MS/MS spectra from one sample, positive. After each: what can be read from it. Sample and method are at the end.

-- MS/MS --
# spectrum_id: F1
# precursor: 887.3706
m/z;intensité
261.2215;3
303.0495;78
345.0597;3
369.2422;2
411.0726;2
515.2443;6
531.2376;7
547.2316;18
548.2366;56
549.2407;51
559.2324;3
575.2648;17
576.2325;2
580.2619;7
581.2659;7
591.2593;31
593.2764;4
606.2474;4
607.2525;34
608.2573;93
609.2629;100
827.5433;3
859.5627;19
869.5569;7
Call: No annotation. Retention 467 s.

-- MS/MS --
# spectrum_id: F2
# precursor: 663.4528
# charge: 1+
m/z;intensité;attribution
57.0706;3;
383.1403;4;C22H24O4P+
439.2029;24;C26H32O4P+
495.2653;100;C30H40O4P+
551.3278;69;C34H48O4P+
607.3903;38;C38H56O4P+ loss of C4H8
663.4528;10;precursor
Call: C42H63O4P, seen as [M+H]+. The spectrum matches Tris(2,4-di-tert-butylphenyl)phosphate, CC(C)(C)c1ccc(OP(=O)(Oc2ccc(C(C)(C)C)cc2C(C)(C)C)Oc2ccc(C(C)(C)C)cc2C(C)(C)C)c(C(C)(C)C)c1 (MSI level 2). Retention 469 s.

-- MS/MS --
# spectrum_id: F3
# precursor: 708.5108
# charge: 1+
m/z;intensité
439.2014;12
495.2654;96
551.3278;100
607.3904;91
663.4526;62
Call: Not annotated. Retention 471 s.

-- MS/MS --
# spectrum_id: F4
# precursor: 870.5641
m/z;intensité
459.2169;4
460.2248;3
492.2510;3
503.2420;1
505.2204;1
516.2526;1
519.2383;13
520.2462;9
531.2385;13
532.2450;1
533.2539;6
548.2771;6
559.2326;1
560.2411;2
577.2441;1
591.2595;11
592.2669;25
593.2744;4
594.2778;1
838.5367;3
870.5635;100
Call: Unknown. Retention 473 s.

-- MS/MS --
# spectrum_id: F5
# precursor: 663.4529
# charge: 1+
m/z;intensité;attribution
57.0707;3;
383.1407;3;C22H24O4P+
439.2030;23;C26H32O4P+
495.2654;100;C30H40O4P+
551.3279;69;C34H48O4P+
607.3908;37;C38H56O4P+ loss of C4H8
663.4539;9;precursor
Call: [M+H]+, C42H63O4P, CC(C)(C)c1cc(C(C)(C)C)ccc1OP(=O)(Oc1ccc(C(C)(C)C)cc1C(C)(C)C)Oc1ccc(C(C)(C)C)cc1C(C)(C)C, Tris(2,4-di-tert-butylphenyl)phosphate [level 2] Co-elutes with F3, which gives this ion as a fragment: possibly formed in the source. Retention 468 s.

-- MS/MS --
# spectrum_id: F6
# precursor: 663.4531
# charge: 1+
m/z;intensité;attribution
57.0706;2;
383.1399;3;C22H24O4P+
439.2030;22;C26H32O4P+
495.2654;100;C30H40O4P+
551.3280;70;C34H48O4P+
607.3907;37;C38H56O4P+ loss of C4H8
663.4537;9;precursor
Call: C42H63O4P, seen as [M+H]+. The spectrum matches Tris(2,4-di-tert-butylphenyl)phosphate, CC(C)(C)c1ccc(OP(=O)(Oc2ccc(C(C)(C)C)cc2C(C)(C)C)Oc2ccc(C(C)(C)C)cc2C(C)(C)C)c(C(C)(C)C)c1 (MSI level 2). No standard was run, so an isomer is possible. May be an in-source fragment of F3. Retention 473 s.

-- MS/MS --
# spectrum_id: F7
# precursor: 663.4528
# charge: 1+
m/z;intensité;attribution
57.0706;3;
383.1402;4;C22H24O4P+
439.2029;23;C26H32O4P+
495.2654;100;C30H40O4P+
551.3279;67;C34H48O4P+
607.3907;37;C38H56O4P+ loss of C4H8
663.4542;10;precursor
Call: Neutral formula C42H63O4P ([M+H]+); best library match Tris(2,4-di-tert-butylphenyl)phosphate, SMILES CC(C)(C)c1ccc(OP(=O)(Oc2ccc(C(C)(C)C)cc2C(C)(C)C)Oc2ccc(C(C)(C)C)cc2C(C)(C)C)c(C(C)(C)C)c1. Possibly an in-source product of F3. Retention 471 s.

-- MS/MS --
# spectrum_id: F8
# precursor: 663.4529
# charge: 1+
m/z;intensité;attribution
57.0706;3;
383.1390;3;
439.2026;22;C26H32O4P+
495.2654;100;C30H40O4P+
551.3279;70;C34H48O4P+
607.3905;40;C38H56O4P+ loss of C4H8
663.4522;10;precursor
Call: Putatively Tris(2,4-di-tert-butylphenyl)phosphate (C42H63O4P, [M+H]+): CC(C)(C)c1ccc(OP(=O)(Oc2ccc(C(C)(C)C)cc2C(C)(C)C)Oc2ccc(C(C)(C)C)cc2C(C)(C)C)c(C(C)(C)C)c1 Co-elutes with F3, which gives this ion as a fragment: possibly formed in the source. Retention 472 s.

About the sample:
Source: Sanguisorba minor
MS platform: Orbitrap Fusion
Study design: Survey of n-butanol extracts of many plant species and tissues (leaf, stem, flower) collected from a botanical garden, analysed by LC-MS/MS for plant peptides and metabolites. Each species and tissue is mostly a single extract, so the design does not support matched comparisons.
Sample metadata: setting: botanical garden, adult live plants; material: leaf
Project: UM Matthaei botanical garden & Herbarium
